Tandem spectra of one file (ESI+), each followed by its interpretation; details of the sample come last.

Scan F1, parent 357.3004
peak_list = {95.0845: (0.07, "C7H11+"), 107.0845: (0.07, "C8H11+"), 109.1008: (0.06, "C8H13+"), 121.1012: (0.10, "C9H13+"), 123.1162: (0.05, "C9H15+"), 135.1177: (0.16, "C10H15+"), 137.1319: (0.06, "C10H17+"), 139.1117: (0.05, "C9H15O+"), 149.1333: (0.09, "C11H17+"), 163.1483: (0.06, "C12H19+"), 165.1642: (0.07, "C12H21+"), 247.2415: (0.49, "C18H31+"), 248.2456: 0.07, 265.2532: (1.00, "C18H33O+ (loss of C3H8O3)"), 266.2562: 0.20, 339.2897: (0.79, "C21H39O3+ (loss of H2O)"), 340.2926: 0.12, 357.2994: (0.07, "C21H41O4+ precursor")}
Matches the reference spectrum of MG 18:1: C21H40O4, ion [M+H]+. Double-bond position and branching are not determined. Belongs to monoacylglycerol. Elutes at 9.5 min.

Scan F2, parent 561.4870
peak_list = {95.0846: (0.14, "C7H11+"), 109.1010: (0.15, "C8H13+"), 119.0822: 0.10, 121.1021: (0.15, "C9H13+"), 123.1143: 0.11, 135.1173: (0.10, "C10H15+"), 139.1478: (0.10, "C10H19+"), 151.1480: (0.11, "C11H19+"), 165.1255: 0.13, 179.1461: 0.13, 237.1835: (0.16, "C15H25O2+"), 245.2241: 0.19, 263.2381: (0.38, "C18H31O+"), 264.2377: 0.10, 279.2319: (0.13, "C18H31O2+"), 543.4760: (0.35, "C36H63O3+ (loss of H2O)"), 544.4819: 0.16, 561.4876: (1.00, "C36H65O4+ precursor")}
Ion formula C36H65O4+; adduct and structure open. Elutes at 9.6 min.

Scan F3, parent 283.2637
peak_list = {107.0858: (0.32, "C8H11+"), 111.0804: (0.18, "C7H11O+"), 125.0973: 0.24, 135.1166: (0.44, "C10H15+"), 139.1116: (0.29, "C9H15O+"), 149.1320: (0.52, "C11H17+"), 153.1268: (0.50, "C10H17O+"), 163.1478: 0.62, 167.1430: (0.39, "C11H19O+"), 177.1631: 0.56, 181.1593: (0.28, "C12H21O+"), 191.1792: 0.36, 195.1749: (0.25, "C13H23O+ (loss of C5H12O)"), 209.1903: (0.21, "C14H25O+ (loss of C4H10O)"), 247.2425: (0.90, "C18H31+ (loss of 2 H2O)"), 248.2439: 0.21, 265.2529: (1.00, "C18H33O+ (loss of H2O)"), 266.2566: 0.18}
Ion formula C18H35O2+; adduct and structure open. Elutes at 10.1 min.

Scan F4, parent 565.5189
peak_list = {121.1006: (0.11, "C9H13+"), 125.0947: 0.06, 135.1163: (0.11, "C10H15+"), 139.1108: (0.06, "C9H15O+"), 149.1326: (0.08, "C11H17+"), 153.1264: (0.06, "C10H17O+"), 163.1478: (0.07, "C12H19+"), 177.1649: (0.05, "C13H21+"), 181.1596: (0.07, "C12H21O+"), 191.1799: (0.05, "C14H23+"), 247.2421: (0.21, "C18H31+"), 265.2531: (1.00, "C18H33O+"), 266.2571: 0.16, 283.2636: (0.50, "C18H35O2+"), 284.2661: 0.11, 529.4960: (0.16, "C36H65O2+ (loss of 2 H2O)"), 530.5005: 0.07, 547.5084: (0.08, "C36H67O3+ (loss of H2O)")}
Ion formula C36H69O4+; adduct and structure open. Class: Fatty Acyls. Elutes at 10.1 min.

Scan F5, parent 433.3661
peak_list = {150.0659: 0.04, 151.0756: (1.00, "C9H11O2+"), 152.0796: 0.11, 177.0925: 0.05, 191.1057: (0.21, "C12H15O2+"), 205.1223: (0.08, "C13H17O2+"), 415.3552: (0.05, "C28H47O2+ (loss of H2O)"), 433.3633: (0.06, "C28H49O3+ precursor")}
Likely formula C28H48O3 ([M+H]+, ion C28H49O3+). Class: Prenol lipids. Elutes at 10.5 min.
Chance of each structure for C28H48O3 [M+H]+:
13'-Hydroxy-gamma-tocopherol, Cc1c(O)cc2c(c1C)OC(C)(CCCC(C)CCCC(C)CCCC(C)CO)CC2, p=0.30
Cc1cc(O)c(C)c2c1OC(C)(CCCC(C)CCCC(C)CCCC(C)CO)CC2 (in silico), p=0.04
not listed, p=0.66

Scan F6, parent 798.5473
peak_list = {294.2761: 0.09, 312.2876: (0.15, "C19H38NO2+"), 464.2739: (0.05, "C22H43NO7P+"), 520.5091: (0.09, "C34H66NO2+"), 521.5027: 0.05, 536.4953: 0.13, 538.5193: (1.00, "C34H68NO3+"), 538.6078: 0.07, 539.5205: 0.42, 540.5270: 0.11}
Likely formula C40H80NO12P ([M+H]+, ion C40H81NO12P+). Class: Sphingolipids. Elutes at 10.8 min.

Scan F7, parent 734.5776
peak_list = {252.2696: (0.08, "C17H34N+"), 264.2687: (0.17, "C18H34N+"), 265.2543: (0.10, "C18H33O+"), 270.2773: (0.05, "C17H36NO+"), 272.2581: (0.07, "C16H34NO2+"), 282.2803: (0.48, "C18H36NO+"), 283.2855: 0.07, 300.2894: (0.22, "C18H38NO2+"), 301.2945: 0.06, 414.2999: 0.06, 536.5014: (0.08, "C34H66NO3+"), 554.5128: (0.30, "C34H68NO4+"), 555.5149: 0.10, 572.5250: (1.00, "C34H70NO5+"), 573.5278: 0.40, 574.5274: 0.05}
Likely formula C40H79NO10 ([M+H]+, ion C40H80NO10+). Class: Sphingolipids. Elutes at 11.4 min.

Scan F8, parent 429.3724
peak_list = {135.1161: (0.07, "C10H15+"), 147.1165: (0.08, "C11H15+"), 157.0975: 0.08, 159.1154: 0.06, 175.1121: (0.07, "C12H15O+"), 175.1326: 0.07, 285.2429: 0.08, 411.3601: (0.16, "C29H47O+ (loss of H2O)"), 412.3592: 0.08, 429.3716: (1.00, "C29H49O2+ precursor")}
Ion formula C29H49O2+; adduct and structure open. Elutes at 11.4 min.

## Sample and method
Species: Homo sapiens
MS platform: maXis
Study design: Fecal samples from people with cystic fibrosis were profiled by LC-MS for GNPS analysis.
Clinical group: cystic fibrosis
Material: feces
Data set: CF Fecal study
